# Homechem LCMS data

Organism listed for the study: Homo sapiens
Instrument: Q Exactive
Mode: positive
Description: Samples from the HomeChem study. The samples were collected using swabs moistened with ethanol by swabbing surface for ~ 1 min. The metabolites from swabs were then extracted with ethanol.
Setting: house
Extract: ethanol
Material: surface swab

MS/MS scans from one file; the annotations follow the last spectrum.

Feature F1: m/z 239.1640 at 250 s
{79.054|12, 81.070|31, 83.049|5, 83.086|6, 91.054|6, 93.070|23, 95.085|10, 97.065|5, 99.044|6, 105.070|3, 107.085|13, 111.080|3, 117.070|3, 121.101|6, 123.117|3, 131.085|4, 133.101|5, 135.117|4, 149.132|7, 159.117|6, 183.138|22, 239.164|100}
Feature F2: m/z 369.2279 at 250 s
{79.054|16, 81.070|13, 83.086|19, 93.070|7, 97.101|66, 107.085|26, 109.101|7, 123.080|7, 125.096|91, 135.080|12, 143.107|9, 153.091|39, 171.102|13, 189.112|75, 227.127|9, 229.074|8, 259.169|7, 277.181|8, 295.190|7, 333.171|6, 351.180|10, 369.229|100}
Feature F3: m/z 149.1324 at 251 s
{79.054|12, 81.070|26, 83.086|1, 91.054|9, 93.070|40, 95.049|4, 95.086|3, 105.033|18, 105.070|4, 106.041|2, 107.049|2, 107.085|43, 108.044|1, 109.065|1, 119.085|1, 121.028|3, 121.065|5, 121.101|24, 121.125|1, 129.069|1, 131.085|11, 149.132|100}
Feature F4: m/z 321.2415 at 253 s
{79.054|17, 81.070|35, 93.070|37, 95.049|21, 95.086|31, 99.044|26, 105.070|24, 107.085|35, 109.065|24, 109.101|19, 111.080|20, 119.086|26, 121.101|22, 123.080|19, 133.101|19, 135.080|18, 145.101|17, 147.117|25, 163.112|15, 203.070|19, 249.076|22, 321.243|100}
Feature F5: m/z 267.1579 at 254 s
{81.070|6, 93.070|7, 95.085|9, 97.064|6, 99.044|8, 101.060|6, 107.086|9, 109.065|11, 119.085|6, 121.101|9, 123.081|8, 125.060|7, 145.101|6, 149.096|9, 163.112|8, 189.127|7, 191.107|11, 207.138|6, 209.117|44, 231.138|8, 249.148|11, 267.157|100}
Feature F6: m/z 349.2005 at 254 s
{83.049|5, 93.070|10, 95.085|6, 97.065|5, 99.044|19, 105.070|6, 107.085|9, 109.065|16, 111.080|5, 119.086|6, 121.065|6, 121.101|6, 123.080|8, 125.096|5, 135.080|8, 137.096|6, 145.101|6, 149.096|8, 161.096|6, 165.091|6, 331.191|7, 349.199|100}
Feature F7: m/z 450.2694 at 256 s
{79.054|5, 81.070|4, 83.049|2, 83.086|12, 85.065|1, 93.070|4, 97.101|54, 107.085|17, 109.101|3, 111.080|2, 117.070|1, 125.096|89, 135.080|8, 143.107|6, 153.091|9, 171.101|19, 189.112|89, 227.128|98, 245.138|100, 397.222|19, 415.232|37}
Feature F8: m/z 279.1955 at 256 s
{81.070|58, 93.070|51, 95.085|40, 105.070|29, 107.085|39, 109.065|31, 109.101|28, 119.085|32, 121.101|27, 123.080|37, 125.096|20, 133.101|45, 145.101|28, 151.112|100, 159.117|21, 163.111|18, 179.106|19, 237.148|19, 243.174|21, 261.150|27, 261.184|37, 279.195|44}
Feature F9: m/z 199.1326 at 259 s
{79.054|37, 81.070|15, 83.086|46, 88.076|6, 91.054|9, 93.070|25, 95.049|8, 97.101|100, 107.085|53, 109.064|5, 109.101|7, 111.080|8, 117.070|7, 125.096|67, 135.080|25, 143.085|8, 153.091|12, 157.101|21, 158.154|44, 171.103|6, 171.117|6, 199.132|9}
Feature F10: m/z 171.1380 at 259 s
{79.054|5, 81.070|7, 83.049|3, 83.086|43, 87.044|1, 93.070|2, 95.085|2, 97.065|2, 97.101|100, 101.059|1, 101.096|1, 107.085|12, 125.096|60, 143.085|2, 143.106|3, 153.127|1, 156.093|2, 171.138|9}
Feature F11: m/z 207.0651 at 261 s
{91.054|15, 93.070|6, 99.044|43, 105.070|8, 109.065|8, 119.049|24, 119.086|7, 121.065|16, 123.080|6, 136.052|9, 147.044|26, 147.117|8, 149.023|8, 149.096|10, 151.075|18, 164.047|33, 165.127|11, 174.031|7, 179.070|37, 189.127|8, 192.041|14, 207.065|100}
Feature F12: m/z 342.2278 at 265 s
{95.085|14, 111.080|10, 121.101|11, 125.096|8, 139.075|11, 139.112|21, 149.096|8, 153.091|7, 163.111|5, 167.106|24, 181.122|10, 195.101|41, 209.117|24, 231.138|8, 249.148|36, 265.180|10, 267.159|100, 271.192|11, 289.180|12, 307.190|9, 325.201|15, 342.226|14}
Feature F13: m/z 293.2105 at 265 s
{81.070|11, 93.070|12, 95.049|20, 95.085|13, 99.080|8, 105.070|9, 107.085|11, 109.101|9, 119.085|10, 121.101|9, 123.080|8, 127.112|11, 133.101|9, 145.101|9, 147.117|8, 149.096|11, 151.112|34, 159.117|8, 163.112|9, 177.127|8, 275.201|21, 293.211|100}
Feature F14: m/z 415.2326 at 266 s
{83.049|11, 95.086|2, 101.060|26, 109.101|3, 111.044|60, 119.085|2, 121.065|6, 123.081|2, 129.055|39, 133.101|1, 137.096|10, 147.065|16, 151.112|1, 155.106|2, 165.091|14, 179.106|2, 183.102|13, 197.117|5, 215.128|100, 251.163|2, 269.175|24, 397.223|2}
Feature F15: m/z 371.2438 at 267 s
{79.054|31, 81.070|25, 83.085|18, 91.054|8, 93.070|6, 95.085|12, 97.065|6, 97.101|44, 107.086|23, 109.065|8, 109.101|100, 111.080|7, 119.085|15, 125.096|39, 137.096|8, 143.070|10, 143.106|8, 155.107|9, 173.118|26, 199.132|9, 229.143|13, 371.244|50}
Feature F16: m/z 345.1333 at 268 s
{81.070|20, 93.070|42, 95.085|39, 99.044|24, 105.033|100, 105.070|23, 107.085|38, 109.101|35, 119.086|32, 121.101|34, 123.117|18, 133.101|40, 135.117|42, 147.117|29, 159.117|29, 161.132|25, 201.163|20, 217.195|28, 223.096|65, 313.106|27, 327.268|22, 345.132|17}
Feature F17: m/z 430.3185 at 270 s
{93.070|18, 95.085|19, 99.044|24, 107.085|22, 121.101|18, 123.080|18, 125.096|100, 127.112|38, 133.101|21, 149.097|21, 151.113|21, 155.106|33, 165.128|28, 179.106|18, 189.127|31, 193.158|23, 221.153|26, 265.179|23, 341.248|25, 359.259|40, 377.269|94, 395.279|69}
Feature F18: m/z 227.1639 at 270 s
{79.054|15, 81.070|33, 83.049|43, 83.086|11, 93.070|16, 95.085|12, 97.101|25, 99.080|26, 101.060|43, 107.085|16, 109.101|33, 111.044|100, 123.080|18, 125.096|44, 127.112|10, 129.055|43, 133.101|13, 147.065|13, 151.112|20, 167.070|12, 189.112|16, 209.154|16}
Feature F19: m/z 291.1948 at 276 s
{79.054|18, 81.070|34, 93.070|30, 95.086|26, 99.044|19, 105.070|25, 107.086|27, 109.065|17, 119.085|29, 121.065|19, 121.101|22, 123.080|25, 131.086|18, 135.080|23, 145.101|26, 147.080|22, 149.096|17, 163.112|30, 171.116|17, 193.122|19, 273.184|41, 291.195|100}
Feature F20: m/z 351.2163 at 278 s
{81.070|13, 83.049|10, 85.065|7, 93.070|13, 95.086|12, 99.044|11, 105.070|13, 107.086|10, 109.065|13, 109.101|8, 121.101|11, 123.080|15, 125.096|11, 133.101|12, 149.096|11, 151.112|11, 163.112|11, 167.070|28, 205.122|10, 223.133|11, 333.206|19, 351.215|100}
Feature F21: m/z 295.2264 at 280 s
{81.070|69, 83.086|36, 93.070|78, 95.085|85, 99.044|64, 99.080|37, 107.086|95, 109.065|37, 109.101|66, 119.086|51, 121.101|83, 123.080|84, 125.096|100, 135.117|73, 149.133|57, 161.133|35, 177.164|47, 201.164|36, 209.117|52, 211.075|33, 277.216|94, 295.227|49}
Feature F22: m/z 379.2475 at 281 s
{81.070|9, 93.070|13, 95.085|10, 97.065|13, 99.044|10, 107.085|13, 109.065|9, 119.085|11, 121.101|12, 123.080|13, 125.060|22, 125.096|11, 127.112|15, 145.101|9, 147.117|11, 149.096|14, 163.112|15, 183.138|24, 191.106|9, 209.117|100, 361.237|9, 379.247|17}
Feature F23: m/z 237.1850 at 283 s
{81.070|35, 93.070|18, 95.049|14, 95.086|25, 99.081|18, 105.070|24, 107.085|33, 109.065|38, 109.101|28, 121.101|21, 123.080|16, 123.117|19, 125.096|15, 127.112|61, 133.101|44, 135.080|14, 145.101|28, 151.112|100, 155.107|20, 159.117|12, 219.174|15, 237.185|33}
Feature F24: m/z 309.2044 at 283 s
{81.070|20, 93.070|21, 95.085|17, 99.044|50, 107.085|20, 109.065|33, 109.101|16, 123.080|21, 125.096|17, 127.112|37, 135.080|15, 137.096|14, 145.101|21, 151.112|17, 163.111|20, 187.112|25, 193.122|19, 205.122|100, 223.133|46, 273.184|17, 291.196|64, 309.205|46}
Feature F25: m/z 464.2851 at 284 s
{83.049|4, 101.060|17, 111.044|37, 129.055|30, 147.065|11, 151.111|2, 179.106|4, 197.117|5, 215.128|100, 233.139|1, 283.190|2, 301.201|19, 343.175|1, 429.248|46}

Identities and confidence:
F1 (239.1640): The ion is C14H23O3+.
Peak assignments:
  79.054 C6H7+
  81.070 C6H9+
  83.049 C5H7O+
  83.086 C6H11+
  91.054 C7H7+
  93.070 C7H9+
  95.085 C7H11+
  97.065 C6H9O+
  99.044 C5H7O2+
  105.070 C8H9+
  107.085 C8H11+
  111.080 C7H11O+
  117.070 C9H9+
  121.101 C9H13+
  123.117 C9H15+
  131.085 C10H11+
  133.101 C10H13+
  135.117 C10H15+
  149.132 C11H17+ loss of C3H6O3
  159.117 C12H15+ loss of C2H8O3
  183.138 C11H19O2+ loss of C3H4O
  239.164 C14H23O3+ (precursor)
F2 (369.2279): The ion is C20H33O6+.
Peak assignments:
  79.054 C6H7+
  81.070 C6H9+
  83.086 C6H11+
  93.070 C7H9+
  97.101 C7H13+
  107.085 C8H11+
  109.101 C8H13+
  123.080 C8H11O+
  125.096 C8H13O+
  135.080 C9H11O+
  143.107 C8H15O2+
  153.091 C9H13O2+
  171.102 C9H15O3+
  189.112 C9H17O4+
  227.127 C12H19O4+
  259.169 C17H23O2+
  277.181 C17H25O3+ loss of C3H8O3
  295.190 C17H27O4+ loss of C3H6O2
  369.229 C20H33O6+ (precursor)
F3 (149.1324): The ion is C11H17+.
Peak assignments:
  79.054 C6H7+ loss of C5H10
  81.070 C6H9+ loss of C5H8
  91.054 C7H7+ loss of C4H10
  93.070 C7H9+ loss of C4H8
  95.086 C7H11+ loss of C4H6
  105.070 C8H9+ loss of C3H8
  107.085 C8H11+ loss of C3H6
  121.101 C9H13+ loss of C2H4
  149.132 C11H17+ (precursor)
F4 (321.2415): The ion is C20H33O3+.
Peak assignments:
  79.054 C6H7+
  81.070 C6H9+
  93.070 C7H9+
  95.049 C6H7O+
  95.086 C7H11+
  99.044 C5H7O2+
  105.070 C8H9+
  107.085 C8H11+
  109.065 C7H9O+
  109.101 C8H13+
  111.080 C7H11O+
  119.086 C9H11+
  121.101 C9H13+
  123.080 C8H11O+
  133.101 C10H13+
  135.080 C9H11O+
  145.101 C11H13+
  147.117 C11H15+
  163.112 C11H15O+
  321.243 C20H33O3+ (precursor)
F5 (267.1579): No confident match or formula.
F6 (349.2005): The ion is C20H29O5+. May be an in-source fragment.
Peak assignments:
  83.049 C5H7O+
  93.070 C7H9+
  95.085 C7H11+
  97.065 C6H9O+
  99.044 C5H7O2+
  105.070 C8H9+
  107.085 C8H11+
  109.065 C7H9O+
  111.080 C7H11O+
  119.086 C9H11+
  121.065 C8H9O+
  121.101 C9H13+
  123.080 C8H11O+
  125.096 C8H13O+
  135.080 C9H11O+
  137.096 C9H13O+
  145.101 C11H13+
  149.096 C10H13O+
  161.096 C11H13O+
  165.091 C10H13O2+
  349.199 C20H29O5+ (precursor)
F7 (450.2694): Tentative composition C21H40NO9+.
Peak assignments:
  79.054 C6H7+
  81.070 C6H9+
  83.086 C6H11+
  93.070 C7H9+
  97.101 C7H13+
  107.085 C8H11+
  125.096 C8H13O+
  135.080 C9H11O+
  143.107 C8H15O2+
  153.091 C9H13O2+
  171.101 C9H15O3+
  189.112 C9H17O4+
  227.128 C12H19O4+
  245.138 C12H21O5+
  397.222 C21H33O7+ loss of 2 H2O + NH3
  415.232 C21H35O8+ loss of H2O + NH3
F8 (279.1955): The ion is C17H27O3+.
Peak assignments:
  81.070 C6H9+
  93.070 C7H9+
  95.085 C7H11+
  105.070 C8H9+
  107.085 C8H11+
  109.065 C7H9O+
  109.101 C8H13+
  119.085 C9H11+
  121.101 C9H13+
  123.080 C8H11O+
  125.096 C8H13O+
  133.101 C10H13+
  145.101 C11H13+
  151.112 C10H15O+
  159.117 C12H15+
  163.111 C11H15O+
  179.106 C11H15O2+
  237.148 C14H21O3+ loss of C3H6
  243.174 C17H23O+ loss of 2 H2O
  261.184 C17H25O2+ loss of H2O
  279.195 C17H27O3+ (precursor)
F9 (199.1326): The ion is C11H19O3+. Confidence 1.00.
Peak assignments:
  79.054 C6H7+
  81.070 C6H9+
  83.086 C6H11+
  91.054 C7H7+
  93.070 C7H9+
  95.049 C6H7O+
  97.101 C7H13+
  107.085 C8H11+ loss of C3H8O3
  109.064 C7H9O+ loss of C4H10O2
  109.101 C8H13+ loss of C3H6O3
  111.080 C7H11O+ loss of C4H8O2
  117.070 C9H9+ loss of C2H10O3
  125.096 C8H13O+ loss of C3H6O2
  135.080 C9H11O+ loss of C2H8O2
  153.091 C9H13O2+ loss of C2H6O
  199.132 C11H19O3+ (precursor)
Ranked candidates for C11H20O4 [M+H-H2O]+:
  azelaic acid monoethyl ester, CCOC(=O)CCCCCCCC(=O)O: 0.30
  other: 0.70
F10 (171.1380): The ion is C10H19O2+. Confidence 1.00.
Peak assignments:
  79.054 C6H7+ loss of C4H12O2
  81.070 C6H9+ loss of C4H10O2
  83.086 C6H11+ loss of C4H8O2
  97.101 C7H13+ loss of C3H6O2
  107.085 C8H11+ loss of C2H8O2
  125.096 C8H13O+ loss of C2H6O
  171.138 C10H19O2+ (precursor)
F11 (207.0651): The ion is C11H11O4+.
Peak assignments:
  91.054 C7H7+
  93.070 C7H9+
  99.044 C5H7O2+
  105.070 C8H9+
  109.065 C7H9O+ loss of C4H2O3
  119.049 C8H7O+ loss of C3H4O3
  119.086 C9H11+ loss of C2O4
  121.065 C8H9O+ loss of C3H2O3
  123.080 C8H11O+ loss of C3O3
  136.052 C8H8O2+•
  147.044 C9H7O2+ loss of C2H4O2
  149.023 C8H5O3+ loss of C3H6O
  151.075 C9H11O2+ loss of C2O2
  164.047 C9H8O3+•
  174.031 C10H6O3+•
  179.070 C10H11O3+ loss of CO
  192.041 C10H8O4+•
  207.065 C11H11O4+ (precursor)
F12 (342.2278): The ion is C18H32NO5+.
Peak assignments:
  95.085 C7H11+
  111.080 C7H11O+
  121.101 C9H13+
  125.096 C8H13O+
  139.075 C8H11O2+
  139.112 C9H15O+
  149.096 C10H13O+
  153.091 C9H13O2+
  163.111 C11H15O+
  167.106 C10H15O2+
  181.122 C11H17O2+
  195.101 C11H15O3+
  209.117 C12H17O3+
  231.138 C15H19O2+
  249.148 C15H21O3+ loss of C3H11NO2
  265.180 C16H25O3+ loss of C2H7NO2
  267.159 C15H23O4+ loss of C3H9NO
  271.192 C18H25NO+•
  289.180 C18H25O3+ loss of 2 H2O + NH3
  307.190 C18H27O4+ loss of H2O + NH3
  325.201 C18H29O5+ loss of NH3
  342.226 C18H32NO5+ (precursor)
F13 (293.2105): The ion is C18H29O3+. Confidence 1.00.
Peak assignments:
  81.070 C6H9+
  93.070 C7H9+
  95.049 C6H7O+
  95.085 C7H11+
  99.080 C6H11O+
  105.070 C8H9+
  107.085 C8H11+
  109.101 C8H13+
  119.085 C9H11+
  121.101 C9H13+
  123.080 C8H11O+
  127.112 C8H15O+
  133.101 C10H13+
  145.101 C11H13+
  147.117 C11H15+
  149.096 C10H13O+
  151.112 C10H15O+
  159.117 C12H15+
  163.112 C11H15O+
  177.127 C12H17O+
  275.201 C18H27O2+ loss of H2O
  293.211 C18H29O3+ (precursor)
F14 (415.2326): The ion is C21H35O8+. Confidence 0.94.
Peak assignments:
  83.049 C5H7O+
  101.060 C5H9O2+
  111.044 C6H7O2+
  121.065 C8H9O+
  129.055 C6H9O3+
  137.096 C9H13O+
  147.065 C6H11O4+
  165.091 C10H13O2+
  183.102 C10H15O3+
  197.117 C11H17O3+
  215.128 C11H19O4+
  269.175 C15H25O4+
F15 (371.2438): The ion is C20H35O6+. This ion alone may not settle the call. Confidence 0.90.
Peak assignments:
  79.054 C6H7+
  81.070 C6H9+
  83.085 C6H11+
  91.054 C7H7+
  93.070 C7H9+
  95.085 C7H11+
  97.065 C6H9O+
  97.101 C7H13+
  107.086 C8H11+
  109.065 C7H9O+
  109.101 C8H13+
  111.080 C7H11O+
  119.085 C9H11+
  125.096 C8H13O+
  137.096 C9H13O+
  143.070 C7H11O3+
  143.106 C8H15O2+
  155.107 C9H15O2+
  173.118 C9H17O3+
  199.132 C11H19O3+
  229.143 C12H21O4+
  371.244 C20H35O6+ (precursor)
F16 (345.1333): Tentative composition C19H21O6+. Confidence 0.77.
Peak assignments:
  81.070 C6H9+
  93.070 C7H9+
  95.085 C7H11+
  99.044 C5H7O2+
  105.033 C7H5O+
  105.070 C8H9+
  107.085 C8H11+
  109.101 C8H13+
  119.086 C9H11+
  121.101 C9H13+
  123.117 C9H15+
  133.101 C10H13+
  135.117 C10H15+
  147.117 C11H15+
  159.117 C12H15+
  161.132 C12H17+
  223.096 C12H15O4+
  313.106 C18H17O5+ loss of CH4O
  345.132 C19H21O6+ (precursor)
F17 (430.3185): Ion C23H44NO6+, likely [M+NH4]+ of C23H40O6; structure open. Confidence 0.91.
Peak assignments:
  93.070 C7H9+
  95.085 C7H11+
  99.044 C5H7O2+
  107.085 C8H11+
  121.101 C9H13+
  123.080 C8H11O+
  125.096 C8H13O+
  127.112 C8H15O+
  133.101 C10H13+
  149.097 C10H13O+
  151.113 C10H15O+
  155.106 C9H15O2+
  165.128 C11H17O+
  179.106 C11H15O2+
  189.127 C13H17O+
  193.158 C13H21O+
  221.153 C14H21O2+
  341.248 C23H33O2+ loss of H11NO4
  377.269 C23H37O4+ loss of 2 H2O + NH3
  395.279 C23H39O5+ loss of H2O + NH3
F18 (227.1639): The ion is C13H23O3+.
Peak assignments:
  79.054 C6H7+
  81.070 C6H9+
  83.049 C5H7O+
  83.086 C6H11+
  93.070 C7H9+
  95.085 C7H11+
  97.101 C7H13+
  99.080 C6H11O+
  101.060 C5H9O2+
  107.085 C8H11+
  109.101 C8H13+
  111.044 C6H7O2+
  123.080 C8H11O+
  125.096 C8H13O+
  127.112 C8H15O+
  129.055 C6H9O3+ loss of C7H14
  133.101 C10H13+ loss of C3H10O3
  151.112 C10H15O+ loss of C3H8O2
  209.154 C13H21O2+ loss of H2O
F19 (291.1948): The ion is C18H27O3+.
Peak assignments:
  79.054 C6H7+
  81.070 C6H9+
  93.070 C7H9+
  95.086 C7H11+
  99.044 C5H7O2+
  105.070 C8H9+
  107.086 C8H11+
  109.065 C7H9O+
  119.085 C9H11+
  121.065 C8H9O+
  121.101 C9H13+
  123.080 C8H11O+
  131.086 C10H11+
  135.080 C9H11O+
  145.101 C11H13+
  147.080 C10H11O+
  149.096 C10H13O+
  163.112 C11H15O+
  171.116 C13H15+
  193.122 C12H17O2+ loss of C6H10O
  273.184 C18H25O2+ loss of H2O
  291.195 C18H27O3+ (precursor)
F20 (351.2163): The ion is C20H31O5+. Confidence 1.00.
Peak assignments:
  81.070 C6H9+
  83.049 C5H7O+
  85.065 C5H9O+
  93.070 C7H9+
  95.086 C7H11+
  99.044 C5H7O2+
  105.070 C8H9+
  107.086 C8H11+
  109.065 C7H9O+
  109.101 C8H13+
  121.101 C9H13+
  123.080 C8H11O+
  125.096 C8H13O+
  133.101 C10H13+
  149.096 C10H13O+
  151.112 C10H15O+
  163.112 C11H15O+
  167.070 C9H11O3+
  205.122 C13H17O2+
  223.133 C13H19O3+
  333.206 C20H29O4+ loss of H2O
  351.215 C20H31O5+ (precursor)
F21 (295.2264): The ion is C18H31O3+.
Peak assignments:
  81.070 C6H9+
  83.086 C6H11+
  93.070 C7H9+
  95.085 C7H11+
  99.044 C5H7O2+
  99.080 C6H11O+
  107.086 C8H11+
  109.065 C7H9O+
  109.101 C8H13+
  119.086 C9H11+
  121.101 C9H13+
  123.080 C8H11O+
  125.096 C8H13O+
  135.117 C10H15+
  149.133 C11H17+
  161.133 C12H17+
  177.164 C13H21+
  201.164 C15H21+ loss of C3H10O3
  209.117 C12H17O3+ loss of C6H14
  277.216 C18H29O2+ loss of H2O
  295.227 C18H31O3+ (precursor)
F22 (379.2475): The ion is C22H35O5+. Confidence 1.00.
Peak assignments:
  81.070 C6H9+
  93.070 C7H9+
  95.085 C7H11+
  97.065 C6H9O+
  99.044 C5H7O2+
  107.085 C8H11+
  109.065 C7H9O+
  119.085 C9H11+
  121.101 C9H13+
  123.080 C8H11O+
  125.060 C7H9O2+
  125.096 C8H13O+
  127.112 C8H15O+
  145.101 C11H13+
  147.117 C11H15+
  149.096 C10H13O+
  163.112 C11H15O+
  183.138 C11H19O2+
  191.106 C12H15O2+
  209.117 C12H17O3+
  361.237 C22H33O4+ loss of H2O
  379.247 C22H35O5+ (precursor)
F23 (237.1850): The ion is C15H25O2+.
Peak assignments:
  81.070 C6H9+
  93.070 C7H9+
  95.049 C6H7O+
  95.086 C7H11+
  99.081 C6H11O+
  105.070 C8H9+
  107.085 C8H11+
  109.065 C7H9O+
  109.101 C8H13+
  121.101 C9H13+
  123.080 C8H11O+
  123.117 C9H15+
  125.096 C8H13O+
  127.112 C8H15O+
  133.101 C10H13+
  135.080 C9H11O+
  151.112 C10H15O+ loss of C5H10O
  155.107 C9H15O2+ loss of C6H10
  159.117 C12H15+ loss of C3H10O2
  219.174 C15H23O+ loss of H2O
  237.185 C15H25O2+ (precursor)
F24 (309.2044): The ion is C18H29O4+.
Peak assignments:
  81.070 C6H9+
  93.070 C7H9+
  95.085 C7H11+
  99.044 C5H7O2+
  107.085 C8H11+
  109.065 C7H9O+
  109.101 C8H13+
  123.080 C8H11O+
  125.096 C8H13O+
  127.112 C8H15O+
  135.080 C9H11O+
  137.096 C9H13O+
  145.101 C11H13+
  151.112 C10H15O+
  163.111 C11H15O+
  193.122 C12H17O2+
  205.122 C13H17O2+
  223.133 C13H19O3+ loss of C5H10O
  273.184 C18H25O2+ loss of 2 H2O
  291.196 C18H27O3+ loss of H2O
  309.205 C18H29O4+ (precursor)
F25 (464.2851): Ion C22H42NO9+, likely [M+NH4]+ of C22H38O9; structure open. Confidence 0.99.
Peak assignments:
  83.049 C5H7O+
  101.060 C5H9O2+
  111.044 C6H7O2+
  129.055 C6H9O3+
  147.065 C6H11O4+
  197.117 C11H17O3+
  215.128 C11H19O4+
  301.201 C16H29O5+
  429.248 C22H37O8+ loss of H2O + NH3
